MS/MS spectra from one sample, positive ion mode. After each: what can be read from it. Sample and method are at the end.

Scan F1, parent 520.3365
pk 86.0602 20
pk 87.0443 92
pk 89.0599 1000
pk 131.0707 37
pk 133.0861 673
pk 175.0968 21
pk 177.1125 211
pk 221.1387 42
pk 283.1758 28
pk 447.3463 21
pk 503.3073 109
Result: Assigned ions: 503.3073 C22H47O12+, 177.1125 C8H17O4+, 133.0861 C6H13O3+, 89.0599 C4H9O2+. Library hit: undecaethylene glycol; C22H46O12; [M+NH4]+; OCCOCCOCCOCCOCCOCCOCCOCCOCCOCCOCCO. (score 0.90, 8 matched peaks). RT 4.3 min.

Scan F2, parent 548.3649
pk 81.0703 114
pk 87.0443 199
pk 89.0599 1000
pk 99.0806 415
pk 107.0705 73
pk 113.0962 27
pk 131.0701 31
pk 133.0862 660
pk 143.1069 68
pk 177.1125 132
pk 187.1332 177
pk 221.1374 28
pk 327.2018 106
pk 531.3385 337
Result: Peaks explained: 133.0862 C6H13O3+, 89.0599 C4H9O2+. Ion C24H54NO12+, likely [M+NH4]+ of C24H50O12; structure open. Likely class: Organooxygen compounds. Estimated probability 0.98. RT 5.2 min.

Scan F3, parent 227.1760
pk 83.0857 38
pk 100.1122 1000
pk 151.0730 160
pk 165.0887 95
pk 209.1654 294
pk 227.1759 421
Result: Fragment formulas: 209.1654 C12H21N2O+, 100.1122 C6H14N+. The ion is C12H23N2O2+. Estimated probability 1.00. RT 2.8 min.

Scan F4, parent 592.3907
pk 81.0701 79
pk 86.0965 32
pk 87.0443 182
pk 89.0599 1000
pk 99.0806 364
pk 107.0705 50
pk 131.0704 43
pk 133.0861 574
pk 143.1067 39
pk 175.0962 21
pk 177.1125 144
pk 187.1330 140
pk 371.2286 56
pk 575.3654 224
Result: Fragments: 575.3654 C26H55O13+, 177.1125 C8H17O4+, 133.0861 C6H13O3+, 99.0806 C6H11O+, 89.0599 C4H9O2+, 87.0443 C4H7O2+. Ion C26H58NO13+, likely [M+NH4]+ of C26H54O13; structure open. Estimated probability 0.98. RT 5.3 min.

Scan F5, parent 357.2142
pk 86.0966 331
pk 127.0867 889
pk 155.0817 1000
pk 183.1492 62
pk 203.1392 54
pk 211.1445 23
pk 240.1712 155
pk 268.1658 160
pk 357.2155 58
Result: Fragments: 268.1658 C13H22N3O3+, 240.1712 C12H22N3O2+, 183.1492 C10H19N2O+, 155.0817 C7H11N2O2+, 127.0867 C6H11N2O+, 86.0966 C5H12N+. Ion C16H29N4O5+, likely [M+H]+ of C16H28N4O5; structure open. Estimated probability 1.00. RT 3.1 min.
Possible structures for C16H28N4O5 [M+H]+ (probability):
  CC(C)CC(NC(=O)C1CCCN1C(=O)CN)C(=O)NC(C)C(=O)O (in silico) 8%
  CCC(C)C(NC(=O)C1CCCN1C(=O)CN)C(=O)NC(C)C(=O)O (in silico) 3%
  other 89%

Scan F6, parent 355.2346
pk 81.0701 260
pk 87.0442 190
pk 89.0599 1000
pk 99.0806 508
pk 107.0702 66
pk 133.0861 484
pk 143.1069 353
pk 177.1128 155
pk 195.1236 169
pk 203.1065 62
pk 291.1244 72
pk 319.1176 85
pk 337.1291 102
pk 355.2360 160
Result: Assigned ions: 133.0861 C6H13O3+, 99.0806 C6H11O+, 89.0599 C4H9O2+. Ion C16H35O8+, likely [M+H]+ of C16H34O8; structure open. Estimated probability 0.97. RT 4.4 min.

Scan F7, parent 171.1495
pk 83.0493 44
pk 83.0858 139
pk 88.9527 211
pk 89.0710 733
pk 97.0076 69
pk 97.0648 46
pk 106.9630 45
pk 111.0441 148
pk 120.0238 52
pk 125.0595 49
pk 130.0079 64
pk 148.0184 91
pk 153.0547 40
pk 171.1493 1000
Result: Fragments: 97.0648 C6H9O+, 89.0710 C3H9N2O+, 83.0858 C6H11+, 83.0493 C5H7O+. Ion C9H19N2O+, likely [M+H]+ of C9H18N2O; structure open. Estimated probability 0.96. RT 2.7 min.

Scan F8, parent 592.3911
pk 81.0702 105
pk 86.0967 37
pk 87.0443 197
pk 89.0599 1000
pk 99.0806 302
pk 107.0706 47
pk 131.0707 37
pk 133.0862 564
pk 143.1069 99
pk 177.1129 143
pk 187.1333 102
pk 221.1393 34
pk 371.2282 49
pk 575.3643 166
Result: Peaks explained: 133.0862 C6H13O3+, 99.0806 C6H11O+, 89.0599 C4H9O2+, 87.0443 C4H7O2+. Ion C26H58NO13+, likely [M+NH4]+ of C26H54O13; structure open. Estimated probability 0.98. RT 5.3 min.

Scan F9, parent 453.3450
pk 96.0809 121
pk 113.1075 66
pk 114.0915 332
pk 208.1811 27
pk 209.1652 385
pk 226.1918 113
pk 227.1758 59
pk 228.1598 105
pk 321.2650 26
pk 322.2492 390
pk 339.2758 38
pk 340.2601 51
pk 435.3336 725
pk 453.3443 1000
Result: Assigned ions: 435.3336 C24H43N4O3+, 322.2492 C18H32N3O2+, 209.1652 C12H21N2O+. The ion is C24H45N4O4+. Estimated probability 0.99. RT 4.4 min.

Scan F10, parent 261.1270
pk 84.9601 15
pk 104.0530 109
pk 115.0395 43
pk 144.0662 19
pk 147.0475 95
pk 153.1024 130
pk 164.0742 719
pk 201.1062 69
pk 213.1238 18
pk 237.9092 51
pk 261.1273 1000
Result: Main product ions: 164.0742 C6H14NO2S+, 153.1024 C8H13N2O+, 147.0475 C6H11O2S+, 104.0530 C4H10NS+. Ion C11H21N2O3S+, likely [M+H]+ of C11H20N2O3S; structure open. Estimated probability 0.99. RT 2.8 min.
Possible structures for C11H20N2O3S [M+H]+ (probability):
  COC(=O)C(CCSC)NC(=O)C1CCCN1 (in silico) 22%
  other 78%

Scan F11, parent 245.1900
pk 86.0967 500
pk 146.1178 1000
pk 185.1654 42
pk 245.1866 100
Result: Not annotated. RT 4.2 min.

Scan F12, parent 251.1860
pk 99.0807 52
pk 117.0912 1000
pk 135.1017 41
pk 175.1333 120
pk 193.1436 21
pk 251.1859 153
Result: Main product ions: 175.1333 C9H19O3+, 135.1017 C6H15O3+, 117.0912 C6H13O2+, 99.0807 C6H11O+. Ion C12H27O5+, likely [M+H]+ of C12H26O5; structure open. Estimated probability 1.00. RT 4.5 min.
Possible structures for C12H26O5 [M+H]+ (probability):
  CC(O)COCC(C)OC(C)COCC(C)O 29%
  Tetrapropylene glycol, CC(O)COC(C)COC(C)COC(C)CO 18%
  CC(O)COC(C)COCC(C)OCC(C)O 17%
  1-[2-[2-(2-hydroxypropoxy)propoxy]propoxy]propan-2-ol, CC(O)COCC(C)OCC(C)OCC(C)O 9%
  3-[3-[3-(3-hydroxypropoxy)propoxy]propoxy]propan-1-ol, OCCCOCCCOCCCOCCCO 9%
  other 18%

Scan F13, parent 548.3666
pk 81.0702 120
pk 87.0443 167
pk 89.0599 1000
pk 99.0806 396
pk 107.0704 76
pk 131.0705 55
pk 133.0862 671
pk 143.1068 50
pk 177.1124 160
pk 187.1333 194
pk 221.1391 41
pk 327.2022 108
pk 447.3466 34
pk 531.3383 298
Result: Assigned ions: 531.3383 C24H51O12+, 133.0862 C6H13O3+, 99.0806 C6H11O+, 89.0599 C4H9O2+. Ion C24H54NO12+, likely [M+NH4]+ of C24H50O12; structure open. Estimated probability 0.99. RT 5.2 min.

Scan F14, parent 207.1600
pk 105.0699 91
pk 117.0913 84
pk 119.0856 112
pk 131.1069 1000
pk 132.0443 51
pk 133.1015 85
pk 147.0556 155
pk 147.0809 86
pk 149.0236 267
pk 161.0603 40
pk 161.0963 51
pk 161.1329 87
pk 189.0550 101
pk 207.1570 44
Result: Ion C10H23O4+, likely [M+H]+ of C10H22O4; structure open. Likely class: Organooxygen compounds. Estimated probability 0.92. RT 4.6 min.

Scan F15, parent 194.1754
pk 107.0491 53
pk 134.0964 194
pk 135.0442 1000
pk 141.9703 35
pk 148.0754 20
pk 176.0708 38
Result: Unknown. RT 3.1 min.

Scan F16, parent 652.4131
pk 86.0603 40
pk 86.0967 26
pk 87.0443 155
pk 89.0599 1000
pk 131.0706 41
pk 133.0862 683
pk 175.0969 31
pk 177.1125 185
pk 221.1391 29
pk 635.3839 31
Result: Fragment formulas: 177.1125 C8H17O4+, 133.0862 C6H13O3+, 89.0599 C4H9O2+, 87.0443 C4H7O2+. Level 3: C28H58O15 | [M+NH4]+ | HO-PEG14-OH or isomer | OCCOCCOCCOCCOCCOCCOCCOCCOCCOCCOCCOCCOCCOCCO. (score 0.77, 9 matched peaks). RT 4.7 min.

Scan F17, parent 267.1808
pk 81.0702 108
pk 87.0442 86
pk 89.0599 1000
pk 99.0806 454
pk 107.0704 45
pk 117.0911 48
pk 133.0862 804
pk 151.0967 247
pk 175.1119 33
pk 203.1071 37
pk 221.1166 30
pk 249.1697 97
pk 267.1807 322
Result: Main product ions: 133.0862 C6H13O3+, 89.0599 C4H9O2+. Ion C12H27O6+, likely [M+H]+ of C12H26O6; structure open. Estimated probability 0.99. RT 3.5 min.

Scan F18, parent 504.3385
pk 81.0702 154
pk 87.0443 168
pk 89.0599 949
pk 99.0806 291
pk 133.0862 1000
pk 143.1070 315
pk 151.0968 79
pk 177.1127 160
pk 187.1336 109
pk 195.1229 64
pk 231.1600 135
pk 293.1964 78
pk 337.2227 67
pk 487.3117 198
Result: Fragments: 133.0862 C6H13O3+, 89.0599 C4H9O2+. Ion C22H50NO11+, likely [M+NH4]+ of C22H46O11; structure open. Likely class: Organooxygen compounds. Estimated probability 1.00. RT 5.1 min.

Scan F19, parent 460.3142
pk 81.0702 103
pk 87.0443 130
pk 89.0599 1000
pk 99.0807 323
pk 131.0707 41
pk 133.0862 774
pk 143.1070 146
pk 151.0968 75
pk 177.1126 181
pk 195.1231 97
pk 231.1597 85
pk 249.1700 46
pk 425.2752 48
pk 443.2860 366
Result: Main product ions: 443.2860 C20H43O10+, 133.0862 C6H13O3+, 99.0807 C6H11O+, 89.0599 C4H9O2+. Ion C20H46NO10+, likely [M+NH4]+ of C20H42O10; structure open. Estimated probability 1.00. RT 4.9 min.

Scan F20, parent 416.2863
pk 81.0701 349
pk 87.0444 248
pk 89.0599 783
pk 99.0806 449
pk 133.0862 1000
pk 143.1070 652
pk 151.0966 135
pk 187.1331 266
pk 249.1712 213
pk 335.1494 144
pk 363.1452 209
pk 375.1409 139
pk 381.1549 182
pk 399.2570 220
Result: Fragment formulas: 133.0862 C6H13O3+, 89.0599 C4H9O2+. Ion C18H42NO9+, likely [M+NH4]+ of C18H38O9; structure open. Estimated probability 0.97. RT 4.7 min.

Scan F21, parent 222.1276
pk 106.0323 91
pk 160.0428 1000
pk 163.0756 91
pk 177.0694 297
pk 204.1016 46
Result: Unknown. RT 2.7 min.

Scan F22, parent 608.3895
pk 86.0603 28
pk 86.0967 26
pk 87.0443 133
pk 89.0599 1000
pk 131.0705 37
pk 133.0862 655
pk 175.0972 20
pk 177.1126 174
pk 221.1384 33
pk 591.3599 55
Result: Fragments: 177.1126 C8H17O4+, 133.0862 C6H13O3+, 89.0599 C4H9O2+. Level 3: C26H54O14 | [M+NH4]+ | HO-PEG13-OH or isomer | OCCOCCOCCOCCOCCOCCOCCOCCOCCOCCOCCOCCOCCO. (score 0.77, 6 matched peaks). RT 4.6 min.

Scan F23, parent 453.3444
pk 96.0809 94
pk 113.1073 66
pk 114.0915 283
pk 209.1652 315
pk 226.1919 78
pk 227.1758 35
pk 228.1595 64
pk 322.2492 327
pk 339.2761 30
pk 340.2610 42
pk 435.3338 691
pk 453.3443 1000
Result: Assigned ions: 435.3338 C24H43N4O3+, 322.2492 C18H32N3O2+. The ion is C24H45N4O4+. Likely class: Lactams. Estimated probability 0.99. RT 4.4 min.

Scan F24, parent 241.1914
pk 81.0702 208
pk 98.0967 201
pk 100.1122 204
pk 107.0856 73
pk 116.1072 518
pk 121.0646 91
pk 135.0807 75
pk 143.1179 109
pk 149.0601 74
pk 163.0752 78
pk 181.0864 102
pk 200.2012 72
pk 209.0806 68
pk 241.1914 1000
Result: Assigned ions: 116.1072 C6H14NO+, 100.1122 C6H14N+, 81.0702 C6H9+. Ion C13H25N2O2+, likely [M+H]+ of C13H24N2O2; structure open. Estimated probability 0.90. RT 5.4 min.
Possible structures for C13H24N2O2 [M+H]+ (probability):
  1-cyclohexyl-3-(4-hydroxycyclohexyl)urea, O=C(NC1CCCCC1)NC1CCC(O)CC1 18%
  other 82%

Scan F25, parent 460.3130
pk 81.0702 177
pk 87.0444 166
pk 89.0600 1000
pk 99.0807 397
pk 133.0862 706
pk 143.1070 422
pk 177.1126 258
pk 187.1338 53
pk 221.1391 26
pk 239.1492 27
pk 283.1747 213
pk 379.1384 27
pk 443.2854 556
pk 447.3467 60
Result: Main product ions: 443.2854 C20H43O10+, 143.1070 C8H15O2+, 133.0862 C6H13O3+, 89.0600 C4H9O2+. Ion C20H46NO10+, likely [M+NH4]+ of C20H42O10; structure open. Estimated probability 0.98. RT 4.8 min.

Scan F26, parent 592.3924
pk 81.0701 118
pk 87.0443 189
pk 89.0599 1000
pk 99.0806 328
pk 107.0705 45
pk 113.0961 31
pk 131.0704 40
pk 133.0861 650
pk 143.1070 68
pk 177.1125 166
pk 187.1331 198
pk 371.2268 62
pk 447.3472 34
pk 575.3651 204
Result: Assigned ions: 575.3651 C26H55O13+, 133.0861 C6H13O3+, 99.0806 C6H11O+, 89.0599 C4H9O2+. Ion C26H58NO13+, likely [M+NH4]+ of C26H54O13; structure open. Estimated probability 0.98. RT 5.3 min.

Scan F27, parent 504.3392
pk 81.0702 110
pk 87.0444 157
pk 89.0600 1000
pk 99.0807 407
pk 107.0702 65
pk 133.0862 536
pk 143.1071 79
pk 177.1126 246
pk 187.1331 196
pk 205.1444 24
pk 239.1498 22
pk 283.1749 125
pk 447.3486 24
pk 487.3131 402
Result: Ion C22H50NO11+, likely [M+NH4]+ of C22H46O11; structure open. Estimated probability 0.98. RT 5.0 min.

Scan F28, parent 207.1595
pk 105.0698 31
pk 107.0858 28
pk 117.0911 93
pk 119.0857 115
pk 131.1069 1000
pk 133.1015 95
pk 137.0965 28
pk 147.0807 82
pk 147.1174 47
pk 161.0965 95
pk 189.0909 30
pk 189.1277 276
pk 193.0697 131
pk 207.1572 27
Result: Peaks explained: 131.1069 C7H15O2+, 119.0857 C9H11+, 117.0911 C6H13O2+. Ion C10H23O4+, likely [M+H]+ of C10H22O4; structure open. Estimated probability 0.95. RT 4.7 min.

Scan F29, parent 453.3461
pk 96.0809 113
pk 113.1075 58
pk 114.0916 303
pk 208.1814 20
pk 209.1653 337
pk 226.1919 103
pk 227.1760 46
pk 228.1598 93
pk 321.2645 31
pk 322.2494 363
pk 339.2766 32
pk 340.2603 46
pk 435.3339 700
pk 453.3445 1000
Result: Fragments: 435.3339 C24H43N4O3+, 322.2494 C18H32N3O2+, 209.1653 C12H21N2O+. The ion is C24H45N4O4+. Estimated probability 0.99. RT 4.4 min.

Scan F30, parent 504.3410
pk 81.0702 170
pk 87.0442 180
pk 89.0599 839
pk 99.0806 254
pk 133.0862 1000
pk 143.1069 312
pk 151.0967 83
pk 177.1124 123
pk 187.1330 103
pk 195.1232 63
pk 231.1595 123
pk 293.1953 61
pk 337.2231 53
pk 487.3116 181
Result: Assigned ions: 143.1069 C8H15O2+, 133.0862 C6H13O3+, 89.0599 C4H9O2+. Ion C22H50NO11+, likely [M+NH4]+ of C22H46O11; structure open. Estimated probability 1.00. RT 5.1 min.

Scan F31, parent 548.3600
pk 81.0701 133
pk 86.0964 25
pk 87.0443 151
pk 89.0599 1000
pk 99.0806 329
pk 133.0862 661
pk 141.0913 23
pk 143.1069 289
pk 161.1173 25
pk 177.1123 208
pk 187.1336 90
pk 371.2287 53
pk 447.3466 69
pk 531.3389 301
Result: Peaks explained: 531.3389 C24H51O12+, 133.0862 C6H13O3+, 99.0806 C6H11O+, 89.0599 C4H9O2+. Ion C24H54NO12+, likely [M+NH4]+ of C24H50O12; structure open. Likely class: Organooxygen compounds. Estimated probability 0.98. RT 5.1 min.

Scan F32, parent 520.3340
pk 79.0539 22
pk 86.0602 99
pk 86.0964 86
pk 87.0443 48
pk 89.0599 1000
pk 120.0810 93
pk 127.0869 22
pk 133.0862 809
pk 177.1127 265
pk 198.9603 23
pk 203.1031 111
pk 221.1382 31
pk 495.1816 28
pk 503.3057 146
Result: Fragments: 133.0862 C6H13O3+, 89.0599 C4H9O2+. The ion is C22H50NO12+. Estimated probability 0.98. RT 4.3 min.

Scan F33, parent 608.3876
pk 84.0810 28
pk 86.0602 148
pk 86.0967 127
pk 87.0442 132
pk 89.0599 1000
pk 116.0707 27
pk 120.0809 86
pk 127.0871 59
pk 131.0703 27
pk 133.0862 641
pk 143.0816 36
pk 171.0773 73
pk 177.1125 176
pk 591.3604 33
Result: Fragment formulas: 177.1125 C8H17O4+, 133.0862 C6H13O3+, 89.0599 C4H9O2+, 87.0442 C4H7O2+. Best structure, with high confidence: HO-PEG13-OH, OCCOCCOCCOCCOCCOCCOCCOCCOCCOCCOCCOCCOCCO (C26H54O14, [M+NH4]+). Estimated probability 0.94. RT 4.6 min.
Possible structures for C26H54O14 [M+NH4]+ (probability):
  HO-PEG13-OH, OCCOCCOCCOCCOCCOCCOCCOCCOCCOCCOCCOCCOCCO 94%
  other 6%

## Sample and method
Source given for the study: environmental samples
MS platform: Q Exactive
This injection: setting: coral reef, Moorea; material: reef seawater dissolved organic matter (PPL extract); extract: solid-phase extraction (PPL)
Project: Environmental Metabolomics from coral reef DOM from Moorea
